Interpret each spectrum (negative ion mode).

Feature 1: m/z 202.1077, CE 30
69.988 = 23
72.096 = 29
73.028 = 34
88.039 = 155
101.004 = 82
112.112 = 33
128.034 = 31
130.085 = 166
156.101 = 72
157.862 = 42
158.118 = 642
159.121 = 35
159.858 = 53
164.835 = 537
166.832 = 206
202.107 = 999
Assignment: The ion is C9H16NO4-. Class: Carboxylic acids and derivatives. It comes off at 3.4 min.

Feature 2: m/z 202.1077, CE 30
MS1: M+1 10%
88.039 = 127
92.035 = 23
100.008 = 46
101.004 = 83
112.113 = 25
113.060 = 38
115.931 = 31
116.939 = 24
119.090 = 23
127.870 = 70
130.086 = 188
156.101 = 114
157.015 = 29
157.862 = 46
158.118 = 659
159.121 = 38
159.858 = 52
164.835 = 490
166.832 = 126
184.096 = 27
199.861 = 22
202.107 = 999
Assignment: The ion is C9H16NO4-. It comes off at 3.7 min.

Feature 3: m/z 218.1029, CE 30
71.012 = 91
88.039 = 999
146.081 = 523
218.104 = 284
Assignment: C9H17NO5, seen as [M-H]-; assigned to pantothenic acid, CC(C)(CO)C(O)C(=O)NCCC(=O)O. It comes off at 4.5 min.
Chance of each structure for C9H17NO5 [M-H]-: pantothenic acid, CC(C)(CO)C(O)C(=O)NCCC(=O)O: 0.97; something else: 0.03

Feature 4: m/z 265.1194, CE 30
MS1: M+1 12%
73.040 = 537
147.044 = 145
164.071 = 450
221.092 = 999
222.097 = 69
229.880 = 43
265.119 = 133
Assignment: H-Thr-Phe-OH, CC(O)C(N)C(=O)NC(Cc1ccccc1)C(=O)O or a close isomer (C13H18N2O4, [M-H]-). It comes off at 5.2 min.
Chance of each structure for C13H18N2O4 [M-H]-: H-Thr-Phe-OH, CC(O)C(N)C(=O)NC(Cc1ccccc1)C(=O)O: 0.94; something else: 0.06

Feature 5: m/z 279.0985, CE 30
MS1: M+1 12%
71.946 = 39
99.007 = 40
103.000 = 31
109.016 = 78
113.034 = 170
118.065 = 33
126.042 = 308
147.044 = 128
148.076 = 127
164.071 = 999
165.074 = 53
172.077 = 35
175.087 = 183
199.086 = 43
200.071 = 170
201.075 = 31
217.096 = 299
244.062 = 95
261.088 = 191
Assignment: C13H16N2O5, seen as [M-H]-. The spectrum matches Asp-Phe, NC(CC(=O)O)C(O)=NC(Cc1ccccc1)C(=O)O (MSI level 2). It comes off at 5.3 min.

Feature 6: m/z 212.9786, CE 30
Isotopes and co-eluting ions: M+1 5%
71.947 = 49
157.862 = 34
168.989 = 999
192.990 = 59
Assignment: C4HF7O2, seen as [M-H]-; assigned to PFBA, O=C(O)C(F)(F)C(F)(F)C(F)(F)F. It comes off at 6.8 min.
Chance of each structure for C4HF7O2 [M-H]-: PFBA, O=C(O)C(F)(F)C(F)(F)C(F)(F)F: 0.95; something else: 0.05

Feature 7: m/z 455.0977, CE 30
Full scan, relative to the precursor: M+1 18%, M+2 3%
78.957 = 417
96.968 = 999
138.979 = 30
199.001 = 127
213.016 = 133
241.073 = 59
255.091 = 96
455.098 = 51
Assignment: Level 2: flavin mononucleotide | C17H21N4O9P | [M-H]- | Cc1cc2nc3c(O)nc(=O)nc-3n(CC(O)C(O)C(O)COP(=O)(O)O)c2cc1C. Class: Flavin nucleotides. It comes off at 6.9 min.

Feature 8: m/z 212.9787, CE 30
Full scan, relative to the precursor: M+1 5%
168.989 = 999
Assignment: C4HF7O2, seen as [M-H]-; assigned to PFBA, O=C(O)C(F)(F)C(F)(F)C(F)(F)F. It comes off at 7.3 min.
Chance of each structure for C4HF7O2 [M-H]-: PFBA, O=C(O)C(F)(F)C(F)(F)C(F)(F)F: 0.95; something else: 0.05

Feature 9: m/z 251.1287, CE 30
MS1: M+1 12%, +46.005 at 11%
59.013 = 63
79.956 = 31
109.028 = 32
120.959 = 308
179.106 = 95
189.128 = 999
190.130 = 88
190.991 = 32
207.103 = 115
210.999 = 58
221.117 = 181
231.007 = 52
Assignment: C14H19O4-; most likely C14H20O4 as [M-H]-. No structure assigned. It comes off at 12.6 min.
Chance of each structure for C14H20O4 [M-H]-: CC1CCCCC2C(=O)C=CC(O)C2CC(=O)O1: 0.15; something else: 0.85

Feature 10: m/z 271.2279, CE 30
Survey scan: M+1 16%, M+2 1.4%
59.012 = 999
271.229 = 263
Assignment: The ion is C16H31O3-. Class: Fatty Acyls. It comes off at 17.3 min.

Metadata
Source: Homo sapiens
MS platform: Agilent 6545 QTOF
Material: breast cancer cells
Genotype: control (empty vector)
Extract: 80% methanol
Strain: MDA-MB-231
Sample: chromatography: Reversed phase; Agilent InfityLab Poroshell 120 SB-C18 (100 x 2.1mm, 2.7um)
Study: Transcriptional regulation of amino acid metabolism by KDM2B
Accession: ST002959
